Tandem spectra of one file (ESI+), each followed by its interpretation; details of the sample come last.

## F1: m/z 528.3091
387.2887|100 C25H39O3+
388.2930|27
119.0862|13 C9H11+
133.1007|11 C10H13+
79.0544|11 C6H7+
93.0703|11 C7H9+
107.0852|10 C8H11+
131.0850|9 C10H11+
105.0715|7
91.0546|7 C7H7+
81.0714|7
135.1155|6
121.1020|6 C9H13+
471.2560|5
117.0705|5 C9H9+
356.2948|4 C24H38NO+
95.0865|4 C7H11+
129.0693|4
184.0729|4
147.1135|4
109.1038|4
389.2972|4
What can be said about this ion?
Lipid: LPE 22:5 (C27H46NO7P, [M+H]+). Elutes at 7.0 min.

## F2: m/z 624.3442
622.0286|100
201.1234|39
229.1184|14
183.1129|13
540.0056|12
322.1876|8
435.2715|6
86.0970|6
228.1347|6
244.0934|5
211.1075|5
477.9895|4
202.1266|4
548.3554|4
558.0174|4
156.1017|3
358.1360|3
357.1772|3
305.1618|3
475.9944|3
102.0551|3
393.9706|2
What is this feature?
Unassigned. Elutes at 4.5 min.

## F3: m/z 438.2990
266.2851|100 C18H36N+
284.2943|35 C18H38NO+
155.0101|25 C3H8O5P+
267.2873|24
338.2758|15
184.0733|14
337.2762|9
98.9841|8 H4O4P+
285.2977|7
95.0856|7 C7H11+
173.0213|6
245.2263|6
420.2890|6 C21H43NO5P+
84.0824|5
93.0704|4
97.1021|4 C7H13+
82.0765|4
What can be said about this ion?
Tentative: LPE O-16:1 (C21H44NO6P, [M+H]+). Double-bond position and branching are not determined. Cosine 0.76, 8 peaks. Elutes at 7.2 min.

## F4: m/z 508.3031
367.2845|100 C22H39O4+
184.0735|42 C5H15NO4P+
368.2866|31
104.1075|28 C5H14NO+
339.2899|21 C21H39O3+
506.3677|16
124.9994|14 C2H6O4P+
240.0983|14
86.0955|12
181.0259|12 C5H10O5P+
308.2930|12
121.1023|10
149.1305|8
135.1173|7 C10H15+
155.0151|7
166.0643|5
93.0693|5 C7H9+
185.0782|5
265.2525|4 C18H33O+
81.0701|4 C6H9+
135.0025|4
111.1186|4
Best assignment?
Ion formula C24H47NO8P+; adduct and structure open. Estimated probability 1.00. Elutes at 7.4 min.

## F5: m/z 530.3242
389.3055|100 C25H41O3+
390.3091|31
358.3105|26 C24H40NO+
173.0208|8 C3H10O6P+
119.0851|8 C9H11+
216.0631|8 C5H15NO6P+
95.0856|7 C7H11+
107.0869|7
131.0850|7 C10H11+
121.1008|7 C9H13+
98.9850|7 H4O4P+
93.0714|7
359.3145|6
105.0692|6 C8H9+
91.0544|6 C7H7+
391.3101|6
315.2707|5
133.1017|5 C10H13+
184.0747|4
203.1782|4
109.1010|4
147.1158|4
Identity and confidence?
Lipid: LPE 22:4 (C27H48NO7P, [M+H]+). Elutes at 7.3 min.

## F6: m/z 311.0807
156.0768|100 C6H10N3O2+
156.0113|41 C6H6NO2S+
108.0447|33 C6H6NO+
311.0807|20 C12H15N4O4S+ (precursor)
92.0497|16 C6H6N+
245.1035|14 C12H13N4O2+
218.0228|10 C6H8N3O4S+
154.0616|9 C6H8N3O2+
173.0583|8
157.0796|6
155.0687|6
230.0793|5
127.0504|3
141.0537|3
109.0474|2
Annotation?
Ion formula C12H15N4O4S+; adduct and structure open. Likely class: Benzene and substituted derivatives. Estimated probability 1.00. Elutes at 4.6 min.

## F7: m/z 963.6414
482.3243|100 C23H49NO7P+
341.3052|81 C21H41O3+
483.3261|27
464.3117|19
342.3094|19
465.3181|9 C22H45N2O8+
421.2729|9
310.3119|5
216.0631|4 C5H15NO6P+
484.3267|4
422.2719|3
526.2866|3
198.0532|2
184.0735|2
343.3174|2
Annotation?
Ion formula C46H97N2O14P2+; adduct and structure open. Likely class: Glycerophospholipids. Estimated probability 0.95. Elutes at 7.6 min.

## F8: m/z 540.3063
184.0740|100
481.2312|95
104.1074|39 C5H14NO+
482.2364|37
146.9810|32 C2H5NaO4P+
86.0981|12
540.3038|10 C26H48NNaO7P+ (precursor)
124.9977|8
335.2535|7
437.2039|6
185.0758|5
483.2371|5
524.3138|5
258.1045|5
107.0493|4 C7H7O+
135.0071|4
Which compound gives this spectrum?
Ion formula C26H48NNaO7P+; adduct and structure open. Estimated probability 0.99. Elutes at 6.6 min.

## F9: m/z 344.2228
135.0445|100 C8H7O2+
344.2181|16
86.0971|12 C5H12N+ from *N1CCCCC1
136.0499|7
222.1857|6 C14H24NO+ from *C=CCCCCCCC(=O)N1CCCCC1
112.0763|6 C6H10NO+ from *C(=O)N1CCCCC1
136.9276|5
168.1425|4
149.0622|3
Annotation?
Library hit: Piperolein B; C21H29NO3; [M+H]+; O=C(CCCCCCC=Cc1ccc2c(c1)OCO2)N1CCCCC1. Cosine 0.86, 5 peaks. Elutes at 7.5 min.

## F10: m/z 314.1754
131.0498|100 C9H7O+
141.0691|52 C11H9+
169.0645|35 C12H9O+
227.0696|27 C14H11O3+
161.0600|20 C10H9O2+
199.0771|18
103.0548|18 C8H7+
138.0910|17 C8H12NO+
197.0592|17 C13H9O2+
314.1760|11 C19H24NO3+ (precursor)
115.0558|11
112.0752|7 C6H10NO+
149.0592|7 C9H9O2+
135.0439|7 C8H7O2+
187.0714|6
170.0658|5
Identity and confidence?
Ion formula C19H24NO3+; adduct and structure open. Estimated probability 1.00. Elutes at 6.6 min.

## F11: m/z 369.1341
177.0547|100 C10H9O3+
145.0280|37 C9H5O2+
161.0598|23 C10H9O2+
253.0857|20 C16H13O3+
285.1130|14 C17H17O4+
151.0749|11 C9H11O2+
178.0591|9
136.0522|8
225.0916|7 C15H13O2+
117.0340|6 C8H5O+
91.0547|6
219.0660|5 C12H11O4+
244.9631|4
137.0595|4 C8H9O2+
What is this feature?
C21H20O6, seen as [M+H]+. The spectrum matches curcumin, C(C(=O)C=Cc1ccc(O)c(OC)c1)C(=O)C=Cc1ccc(O)c(OC)c1 (MSI level 2). The isomer COc1cc(C=CC(=O)C=C(O)C=Cc2ccc(O)c(OC)c2)ccc1O fits about as well. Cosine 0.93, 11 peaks. Elutes at 6.3 min.

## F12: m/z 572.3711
184.0734|100 C5H15NO4P+
104.1071|21 C5H14NO+
572.3725|19 C30H55NO7P+ (precursor)
185.0766|6
86.0972|4 C5H12N+
554.3610|4 C30H53NO6P+
124.9998|4
258.1106|3
Identity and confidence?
Lipid: LPC 22:4 (C30H54NO7P, [M+H]+). Elutes at 7.3 min.

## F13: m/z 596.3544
455.3372|100 C26H47O6+
456.3444|24 C22H51NO6P+
184.0733|19 C5H15NO4P+
341.3052|16 C21H41O3+
115.0394|12 C5H7O3+
189.0756|8 C8H13O5+
171.0650|7 C8H11O4+
267.2722|5
453.3527|4
310.3130|4
87.0449|4
395.3203|3
123.1173|3
185.0771|3
457.3521|3
83.0861|3
95.0833|3
313.3093|2
Identity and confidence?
Ion formula C28H55NO10P+; adduct and structure open. Estimated probability 0.98. Elutes at 7.8 min.

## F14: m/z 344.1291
222.0921|100 C15H12NO+
232.0757|56 C16H10NO+
250.0869|56 C16H12NO2+
204.0808|18 C15H10N+
223.0953|17
233.0807|16
194.0967|12 C14H12N+
207.0675|10 C14H9NO+•
205.0867|9
249.0778|5
251.0899|5
195.0991|3
221.0867|2
234.0879|2
156.0479|2
What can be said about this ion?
Likely formula C22H17NO3 ([M+H]+, ion C22H18NO3+). Estimated probability 1.00. Elutes at 5.8 min.

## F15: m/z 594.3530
535.2797|100 C27H45NaO7P+
146.9828|32 C2H5NaO4P+
184.0735|26
104.1062|24 C5H14NO+
536.2839|24
594.3561|13 C30H54NNaO7P+ (precursor)
389.3066|11 C25H41O3+
537.2892|11
453.3314|8
343.2291|4
135.1196|4
93.0716|4
326.1411|4
What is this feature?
Ion formula C30H54NNaO7P+; adduct and structure open. Another ion of the same compound would help confirm this. Estimated probability 0.98. Elutes at 7.4 min.

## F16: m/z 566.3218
184.0733|100
146.9821|22 C2H5NaO4P+
507.2490|18 C25H41NaO7P+
508.2531|6
185.0771|5
361.2740|5 C23H37O3+
124.9996|4
86.0964|4 C5H12N+
383.2545|4
566.3204|4 C28H50NNaO7P+ (precursor)
What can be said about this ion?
Ion formula C28H50NNaO7P+; adduct and structure open. Estimated probability 1.00. Elutes at 6.8 min.

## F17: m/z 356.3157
310.3108|100 C20H40NO+
311.3142|21
292.3008|17 C20H38N+
95.0860|7 C7H11+
109.1021|6 C8H13+
293.3020|6
282.3175|5
114.0670|3
135.1166|3
121.0995|2
337.2672|2
Best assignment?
Likely formula C21H41NO3 ([M+H]+, ion C21H42NO3+). Estimated probability 0.98. Elutes at 7.3 min.

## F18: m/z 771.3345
397.1620|100 C21H26NaO6+
398.1649|23
216.0759|15 C11H13NaO3+•
217.0819|3
399.1750|2
Annotation?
Ion formula C42H52NaO12+; adduct and structure open. Estimated probability 0.94. Elutes at 6.3 min.

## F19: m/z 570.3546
184.0732|100 C5H15NO4P+
104.1071|25 C5H14NO+
570.3548|18 C30H53NO7P+ (precursor)
185.0763|7
125.0005|5 C2H6O4P+
552.3431|5
86.0956|3
475.2121|2
166.0617|2
553.3458|2
Which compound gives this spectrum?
LPC 22:5, C30H52NO7P, [M+H]+; lysophosphatidylcholine by its class-specific fragments. Double-bond position and branching are not determined. Elutes at 7.2 min.

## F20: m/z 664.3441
361.2746|100 C23H37O3+
362.2791|22
622.0308|18
220.0357|13
188.0927|10 C8H14NO4+
119.0867|8
203.1780|8
268.0597|7
337.2798|7
363.2845|7
133.1027|6
95.0859|6 C7H11+
121.0998|6
286.9923|6
152.0714|5 C8H10NO2+
286.0759|4
206.1013|4
135.1180|4
107.0883|3
250.0507|3
91.0556|3
269.2263|3
Identity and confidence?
Ion formula C31H55NO12P+; adduct and structure open. Estimated probability 0.90. Elutes at 6.6 min.

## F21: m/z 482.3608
184.0736|100 C5H15NO4P+
104.1073|90 C5H14NO+
480.3439|78
125.0000|66 C2H6O4P+
181.0261|33
240.1001|30
166.0630|25 C5H13NO3P+
339.2892|25
482.3586|23 C24H53NO6P+ (precursor)
86.0966|22 C5H12N+
313.2748|14
185.0789|7
105.1097|6
308.2939|5
340.2939|4
241.1008|4
461.2047|3
314.2760|3
182.0322|2
462.2054|2
121.1027|2
97.1023|2
What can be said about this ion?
[M+H]+ of C24H52NO6P. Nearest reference: LPC O-16:0; the fit is partial. The spectrum gives chain length, not branching or attachment site. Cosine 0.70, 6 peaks. Elutes at 7.3 min.

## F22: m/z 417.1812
188.0706|100 C11H10NO2+
107.0494|89 C7H7O+
294.1134|56 C18H16NO3+
130.0655|30 C9H8N+
234.0906|27
189.0744|18
146.0607|18 C9H8NO+
295.1144|12
342.1484|12 C23H20NO2+
144.0809|8 C10H10N+
165.0540|8 C9H9O3+
207.0661|7 C11H11O4+
120.0798|6
136.0762|6 C8H10NO+
205.0979|6 C11H13N2O2+
108.0540|5
142.0842|5
131.0677|5
235.0936|5
248.1071|5 C17H14NO+
357.1322|5
70.0661|4 C4H8N+
Best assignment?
Likely formula C25H24N2O4 ([M+H]+, ion C25H25N2O4+). Estimated probability 0.97. Elutes at 4.5 min.

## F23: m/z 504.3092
363.2901|100 C23H39O3+
337.2717|36
364.2939|26
195.0050|24 C5H8O6P+
184.0733|24 C5H15NO4P+
159.1185|17
81.0699|16 C6H9+
95.0850|10 C7H11+
107.0876|10
129.0553|10 C6H9O3+
205.1949|10 C15H25+
123.1153|10
133.1016|9 C10H13+
121.1013|9 C9H13+
104.1066|9 C5H14NO+
149.1331|7 C11H17+
271.2449|7
107.0508|7
161.1303|7
173.1307|7
109.1030|6
135.1173|6 C10H15+
Which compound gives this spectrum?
Ion formula C25H47NO7P+; adduct and structure open. Estimated probability 1.00. Elutes at 7.0 min.

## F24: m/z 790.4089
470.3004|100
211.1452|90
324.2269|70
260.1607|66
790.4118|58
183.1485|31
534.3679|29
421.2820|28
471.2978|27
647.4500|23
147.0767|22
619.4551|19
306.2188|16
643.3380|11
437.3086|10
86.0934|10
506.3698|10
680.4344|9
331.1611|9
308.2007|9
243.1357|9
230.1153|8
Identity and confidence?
Unknown. Elutes at 4.8 min.

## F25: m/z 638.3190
227.1027|100 C10H15N2O4+
374.1701|94 C16H26N2O8+•
245.1282|72 C14H17N2O2+
326.1722|55 C15H24N3O5+
217.1335|54 C13H17N2O+
638.3162|44 C33H44N5O8+ (precursor)
199.1072|38 C9H15N2O3+
473.2381|37
491.2499|37 C24H35N4O7+
445.2462|24
120.0809|23 C8H10N+
375.1742|21
201.1260|20 C12H15N3+•
166.0871|18 C9H12NO2+
153.0542|14 C8H9O3+
265.1562|14
228.1060|13
251.0910|12 C13H15O5+
70.0649|11 C4H8N+
396.1094|11 C21H18NO7+
492.2563|10
246.1310|8
What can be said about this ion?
Likely formula C33H43N5O8 ([M+H]+, ion C33H44N5O8+). Estimated probability 0.99. Elutes at 4.5 min.
Candidates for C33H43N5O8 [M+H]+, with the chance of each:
- CC(C)C(NC(=O)C(CCC(=O)O)NC(=O)C1CCCN1C(=O)C(N)Cc1ccccc1)C(=O)NC(Cc1ccccc1)C(=O)O (in silico) 0.22
- not listed 0.78

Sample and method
Source given for the study: food metagenome
MS platform: maXis
Preparation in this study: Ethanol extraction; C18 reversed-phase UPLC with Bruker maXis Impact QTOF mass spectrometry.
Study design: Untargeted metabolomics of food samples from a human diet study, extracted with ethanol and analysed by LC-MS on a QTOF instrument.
Method: C18 RP-UPLC, Bruker maXis Impact QTOF
Extract: ethanol
Material: food
Project: ONR - Human Diet - QTOF
Accession: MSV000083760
